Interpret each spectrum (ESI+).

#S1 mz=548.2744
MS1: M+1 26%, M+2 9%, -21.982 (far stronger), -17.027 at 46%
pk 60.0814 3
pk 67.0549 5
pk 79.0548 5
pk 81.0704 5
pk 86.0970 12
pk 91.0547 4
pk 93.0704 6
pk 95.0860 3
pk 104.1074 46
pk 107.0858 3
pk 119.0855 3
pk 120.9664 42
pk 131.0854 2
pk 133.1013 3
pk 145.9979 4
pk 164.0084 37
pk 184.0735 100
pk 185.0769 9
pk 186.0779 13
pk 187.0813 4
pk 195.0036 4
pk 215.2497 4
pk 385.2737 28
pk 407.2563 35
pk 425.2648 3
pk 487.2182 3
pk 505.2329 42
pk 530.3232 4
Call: The ion is C27H44NNaO7P+. Class: Glycerophospholipids. Confidence 0.97. It comes off at 147 s.
Assigned peaks: 67.0549: C5H7+; 79.0548: C6H7+; 81.0704: C6H9+; 86.0970: C5H12N+; 93.0704: C7H9+; 104.1074: C5H14NO+; 145.9979: C2H6NNaO3P+; 164.0084: C2H8NNaO4P+; 407.2563: C25H36NaO3+; 505.2329: C25H39NaO7P+ (C2H5N lost)

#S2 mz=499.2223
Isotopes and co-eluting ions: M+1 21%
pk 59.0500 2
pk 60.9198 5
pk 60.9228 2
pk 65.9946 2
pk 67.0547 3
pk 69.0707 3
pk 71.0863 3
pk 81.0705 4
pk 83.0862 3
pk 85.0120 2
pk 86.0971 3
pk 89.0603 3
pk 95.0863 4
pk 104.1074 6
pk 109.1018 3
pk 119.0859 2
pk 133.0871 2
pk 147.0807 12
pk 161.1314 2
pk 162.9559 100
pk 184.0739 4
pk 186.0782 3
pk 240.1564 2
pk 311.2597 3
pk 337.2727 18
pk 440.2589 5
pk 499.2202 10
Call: The ion is C23H41KO7P+. This ion alone may not settle the call. Confidence 0.94. It comes off at 151 s.
Assigned peaks: 81.0705: C6H9+; 95.0863: C7H11+; 147.0807: C10H11O+; 162.9559: C2H5KO4P+; 499.2202: precursor

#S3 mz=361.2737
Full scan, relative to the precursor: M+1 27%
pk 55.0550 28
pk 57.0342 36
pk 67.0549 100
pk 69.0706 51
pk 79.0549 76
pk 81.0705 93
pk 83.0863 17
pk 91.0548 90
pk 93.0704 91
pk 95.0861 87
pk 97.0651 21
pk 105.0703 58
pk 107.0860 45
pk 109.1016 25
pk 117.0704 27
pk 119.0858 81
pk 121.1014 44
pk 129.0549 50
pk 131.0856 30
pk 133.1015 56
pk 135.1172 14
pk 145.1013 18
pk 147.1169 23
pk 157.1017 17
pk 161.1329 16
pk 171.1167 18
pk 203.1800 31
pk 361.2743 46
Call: The ion is C23H37O3+. Confidence 1.00. It comes off at 155 s.
Assigned peaks: 55.0550: C4H7+; 57.0342: C3H5O+; 67.0549: C5H7+; 69.0706: C5H9+; 79.0549: C6H7+; 81.0705: C6H9+; 83.0863: C6H11+; 91.0548: C7H7+; 93.0704: C7H9+; 95.0861: C7H11+; 97.0651: C6H9O+; 105.0703: C8H9+; 107.0860: C8H11+; 109.1016: C8H13+; 117.0704: C9H9+; 119.0858: C9H11+; 121.1014: C9H13+; 129.0549: C6H9O3+; 131.0856: C10H11+; 133.1015: C10H13+; 135.1172: C10H15+; 145.1013: C11H13+; 147.1169: C11H15+; 157.1017: C12H13+; 161.1329: C12H17+; 171.1167: C13H15+; 203.1800: C15H23+; 361.2743: precursor

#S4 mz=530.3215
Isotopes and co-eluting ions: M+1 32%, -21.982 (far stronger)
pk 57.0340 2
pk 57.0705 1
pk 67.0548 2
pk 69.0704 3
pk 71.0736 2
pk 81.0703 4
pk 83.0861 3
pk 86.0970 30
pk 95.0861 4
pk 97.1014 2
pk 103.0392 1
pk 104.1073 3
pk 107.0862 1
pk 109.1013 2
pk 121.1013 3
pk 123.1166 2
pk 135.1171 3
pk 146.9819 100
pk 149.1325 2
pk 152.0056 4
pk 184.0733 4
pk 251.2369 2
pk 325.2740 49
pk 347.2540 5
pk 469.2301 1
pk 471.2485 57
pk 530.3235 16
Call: Lipid LPC 17:1 (C25H50NO7P, [M+Na]+); chains and positions are not fixed. Confidence 0.91. It comes off at 157 s.
Assigned peaks: 86.0970: C5H12N+; 146.9819: C2H5NaO4P+; 471.2485: C22H41NaO7P+ (C3H9N lost); 530.3235: precursor

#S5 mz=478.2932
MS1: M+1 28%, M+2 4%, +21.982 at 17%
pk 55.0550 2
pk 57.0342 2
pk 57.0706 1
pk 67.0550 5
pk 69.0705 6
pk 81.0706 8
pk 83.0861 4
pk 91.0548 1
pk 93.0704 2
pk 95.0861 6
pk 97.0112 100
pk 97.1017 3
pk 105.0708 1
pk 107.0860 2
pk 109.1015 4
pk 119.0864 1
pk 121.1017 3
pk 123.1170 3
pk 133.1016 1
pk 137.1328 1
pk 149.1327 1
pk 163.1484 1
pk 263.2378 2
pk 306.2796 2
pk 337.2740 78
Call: Level 3: LPE 18:2 | C23H44NO7P | [M+H]+. It comes off at 161 s.
Assigned peaks: 67.0550: C5H7+; 69.0705: C5H9+; 81.0706: C6H9+; 83.0861: C6H11+; 95.0861: C7H11+; 109.1015: C8H13+; 337.2740: C21H37O3+

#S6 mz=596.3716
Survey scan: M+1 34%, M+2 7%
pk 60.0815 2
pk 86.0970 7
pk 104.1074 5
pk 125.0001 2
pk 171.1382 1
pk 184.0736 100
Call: Level 3: LPC 24:6 | C32H54NO7P | [M+H]+. It comes off at 169 s.
Assigned peaks: 86.0970: C5H12N+; 104.1074: C5H14NO+; 184.0736: C5H15NO4P+

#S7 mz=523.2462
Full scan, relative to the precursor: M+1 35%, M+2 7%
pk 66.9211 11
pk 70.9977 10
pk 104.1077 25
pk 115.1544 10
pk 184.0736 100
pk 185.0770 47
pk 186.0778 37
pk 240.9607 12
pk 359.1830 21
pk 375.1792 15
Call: No annotation. It comes off at 172 s.

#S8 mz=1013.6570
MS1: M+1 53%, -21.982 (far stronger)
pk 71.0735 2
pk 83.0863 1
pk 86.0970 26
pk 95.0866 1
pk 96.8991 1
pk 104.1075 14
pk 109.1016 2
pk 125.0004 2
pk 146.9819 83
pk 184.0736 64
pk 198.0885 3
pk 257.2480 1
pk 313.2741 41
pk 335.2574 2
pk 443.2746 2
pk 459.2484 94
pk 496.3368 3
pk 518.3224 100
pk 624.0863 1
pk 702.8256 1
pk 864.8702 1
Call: The ion is C48H100N2NaO14P2+. Class: Glycerophospholipids. Confidence 0.99. It comes off at 179 s.
Assigned peaks: 86.0970: C5H12N+; 104.1075: C5H14NO+; 146.9819: C2H5NaO4P+; 313.2741: C19H37O3+

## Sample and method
Species: Danio rerio
Instrument: Thermo Q Exactive HF-X Orbitrap
Preparation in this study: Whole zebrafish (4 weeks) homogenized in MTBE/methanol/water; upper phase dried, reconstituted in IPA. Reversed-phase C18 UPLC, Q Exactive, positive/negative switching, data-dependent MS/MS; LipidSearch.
Time: 4 weeks
Material: muscle
Genotype: tango2 mutant
Method: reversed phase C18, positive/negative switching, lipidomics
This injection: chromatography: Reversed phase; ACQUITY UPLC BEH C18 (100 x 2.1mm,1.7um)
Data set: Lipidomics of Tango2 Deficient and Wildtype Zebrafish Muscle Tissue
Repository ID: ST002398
